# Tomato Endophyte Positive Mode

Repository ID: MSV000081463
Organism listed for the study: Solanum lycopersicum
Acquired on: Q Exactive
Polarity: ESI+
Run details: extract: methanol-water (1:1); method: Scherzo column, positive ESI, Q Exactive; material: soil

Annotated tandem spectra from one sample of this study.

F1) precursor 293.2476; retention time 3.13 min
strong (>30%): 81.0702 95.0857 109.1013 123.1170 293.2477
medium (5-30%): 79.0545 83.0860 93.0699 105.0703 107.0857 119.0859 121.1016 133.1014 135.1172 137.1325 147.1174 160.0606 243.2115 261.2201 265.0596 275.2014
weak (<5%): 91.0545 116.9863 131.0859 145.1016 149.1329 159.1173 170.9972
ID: C19H33O2+; most likely C19H32O2 as [M+H]+. No structure assigned. Class: Fatty Acyls.
Assigned peaks: 79.0545 = C6H7+; 81.0702 = C6H9+; 83.0860 = C6H11+; 93.0699 = C7H9+; 95.0857 = C7H11+ (loss of C12H22O2); 105.0703 = C8H9+ (loss of C11H24O2); 107.0857 = C8H11+ (loss of C11H22O2); 109.1013 = C8H13+ (loss of C11H20O2); 119.0859 = C9H11+ (loss of C10H22O2); 121.1016 = C9H13+ (loss of C10H20O2); 123.1170 = C9H15+ (loss of C10H18O2); 131.0859 = C10H11+ (loss of C9H22O2); 133.1014 = C10H13+ (loss of C9H20O2); 135.1172 = C10H15+ (loss of C9H18O2); 137.1325 = C10H17+ (loss of C9H16O2); 147.1174 = C11H15+ (loss of C8H18O2); 159.1173 = C12H15+ (loss of C7H18O2); 243.2115 = C18H27+ (loss of CH6O2); 261.2201 = C18H29O+ (loss of CH4O); 293.2477 = precursor

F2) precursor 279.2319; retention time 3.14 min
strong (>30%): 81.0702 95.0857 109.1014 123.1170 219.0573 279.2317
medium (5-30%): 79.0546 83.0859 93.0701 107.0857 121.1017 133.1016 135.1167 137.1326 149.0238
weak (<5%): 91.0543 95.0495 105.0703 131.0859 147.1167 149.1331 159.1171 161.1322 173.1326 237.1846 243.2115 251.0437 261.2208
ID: The ion is C18H31O2+.
Assigned peaks: 79.0546 = C6H7+; 81.0702 = C6H9+ (loss of C12H22O2); 83.0859 = C6H11+ (loss of C12H20O2); 93.0701 = C7H9+ (loss of C11H22O2); 95.0857 = C7H11+ (loss of C11H20O2); 107.0857 = C8H11+ (loss of C10H20O2); 109.1014 = C8H13+ (loss of C10H18O2); 121.1017 = C9H13+ (loss of C9H18O2); 123.1170 = C9H15+ (loss of C9H16O2); 131.0859 = C10H11+ (loss of C8H20O2); 133.1016 = C10H13+ (loss of C8H18O2); 135.1167 = C10H15+ (loss of C8H16O2); 137.1326 = C10H17+ (loss of C8H14O2); 243.2115 = C18H27+ (loss of 2 H2O); 279.2317 = precursor

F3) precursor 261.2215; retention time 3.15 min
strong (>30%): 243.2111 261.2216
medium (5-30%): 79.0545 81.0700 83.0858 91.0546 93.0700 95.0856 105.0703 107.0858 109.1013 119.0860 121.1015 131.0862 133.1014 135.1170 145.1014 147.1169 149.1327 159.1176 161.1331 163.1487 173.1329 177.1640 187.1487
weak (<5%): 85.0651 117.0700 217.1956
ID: The ion is C18H29O+. Class: Fatty Acyls.
Assigned peaks: 79.0545 = C6H7+ (loss of C12H22O); 81.0700 = C6H9+ (loss of C12H20O); 83.0858 = C6H11+ (loss of C12H18O); 85.0651 = C5H9O+ (loss of C13H20); 91.0546 = C7H7+ (loss of C11H22O); 93.0700 = C7H9+ (loss of C11H20O); 95.0856 = C7H11+ (loss of C11H18O); 105.0703 = C8H9+ (loss of C10H20O); 107.0858 = C8H11+ (loss of C10H18O); 109.1013 = C8H13+ (loss of C10H16O); 117.0700 = C9H9+ (loss of C9H20O); 119.0860 = C9H11+ (loss of C9H18O); 121.1015 = C9H13+ (loss of C9H16O); 131.0862 = C10H11+ (loss of C8H18O); 133.1014 = C10H13+ (loss of C8H16O); 135.1170 = C10H15+ (loss of C8H14O); 145.1014 = C11H13+ (loss of C7H16O); 147.1169 = C11H15+ (loss of C7H14O); 149.1327 = C11H17+ (loss of C7H12O); 159.1176 = C12H15+ (loss of C6H14O); 161.1331 = C12H17+ (loss of C6H12O); 163.1487 = C12H19+ (loss of C6H10O); 173.1329 = C13H17+ (loss of C5H12O); 177.1640 = C13H21+ (loss of C5H8O); 187.1487 = C14H19+ (loss of C4H10O); 217.1956 = C16H25+ (loss of C2H4O); 243.2111 = C18H27+ (loss of H2O); 261.2216 = precursor

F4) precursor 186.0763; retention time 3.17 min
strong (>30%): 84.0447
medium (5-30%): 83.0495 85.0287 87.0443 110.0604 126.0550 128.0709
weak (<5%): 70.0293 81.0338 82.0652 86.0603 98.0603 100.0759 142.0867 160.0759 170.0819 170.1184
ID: The ion is C8H12NO4+.
Assigned peaks: 82.0652 = C5H8N+ (loss of C3H4O4); 83.0495 = C5H7O+ (loss of C3H5NO3); 84.0447 = C4H6NO+ (loss of C4H6O3); 85.0287 = C4H5O2+ (loss of C4H7NO2); 87.0443 = C4H7O2+ (loss of C4H5NO2); 110.0604 = C6H8NO+ (loss of C2H4O3); 126.0550 = C6H8NO2+ (loss of C2H4O2); 128.0709 = C6H10NO2+ (loss of C2H2O2)

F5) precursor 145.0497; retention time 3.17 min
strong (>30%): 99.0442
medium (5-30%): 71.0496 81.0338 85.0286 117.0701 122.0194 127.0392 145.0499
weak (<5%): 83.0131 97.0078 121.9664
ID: The ion is C6H9O4+.
Assigned peaks: 71.0496 = C4H7O+ (loss of C2H2O3); 81.0338 = C5H5O+ (loss of CH2O2 + H2O); 85.0286 = C4H5O2+ (loss of C2H4O2); 99.0442 = C5H7O2+ (loss of CH2O2); 127.0392 = C6H7O3+ (loss of H2O); 145.0499 = precursor

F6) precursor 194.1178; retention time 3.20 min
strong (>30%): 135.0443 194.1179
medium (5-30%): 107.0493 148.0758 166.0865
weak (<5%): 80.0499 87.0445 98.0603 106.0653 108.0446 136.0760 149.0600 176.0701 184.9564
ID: The ion is C11H16NO2+.
Assigned peaks: 107.0493 = C7H7O+ (loss of C4H9NO); 135.0443 = C8H7O2+ (loss of C3H9N); 148.0758 = C9H10NO+ (loss of C2H6O); 166.0865 = C9H12NO2+ (loss of C2H4); 194.1179 = precursor

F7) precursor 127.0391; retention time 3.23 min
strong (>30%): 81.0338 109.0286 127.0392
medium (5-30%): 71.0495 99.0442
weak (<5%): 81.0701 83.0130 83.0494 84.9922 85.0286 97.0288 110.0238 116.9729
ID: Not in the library, but it fragments like a known compound (Cc1cc(O)c(C)o1) offset by +13.9793 = +O -H2. So [M+H]+ of C6H6O3. Likely change: CH2 oxidized to a carbonyl. The formula is firmer than the structure. May be an in-source fragment of F5.
Assigned peaks: 71.0495 = C4H7O+ (loss of C2O2); 81.0338 = C5H5O+ (loss of CH2O2); 83.0130 = C4H3O2+ (loss of C2H4O); 84.9922 = C3HO3+ (loss of C3H6); 85.0286 = C4H5O2+ (loss of C2H2O); 99.0442 = C5H7O2+ (loss of CO); 109.0286 = C6H5O2+ (loss of H2O); 127.0392 = precursor

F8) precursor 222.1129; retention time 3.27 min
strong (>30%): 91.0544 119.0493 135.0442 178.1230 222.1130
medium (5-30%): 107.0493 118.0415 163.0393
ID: The ion is C12H16NO3+.
Assigned peaks: 91.0544 = C7H7+ (loss of C5H9NO3); 107.0493 = C7H7O+ (loss of C5H9NO2); 118.0415 = C8H6O+•; 119.0493 = C8H7O+ (loss of C4H9NO2); 135.0442 = C8H7O2+ (loss of C4H9NO); 163.0393 = C9H7O3+ (loss of C3H9N); 178.1230 = C11H16NO+ (loss of CO2); 222.1130 = precursor
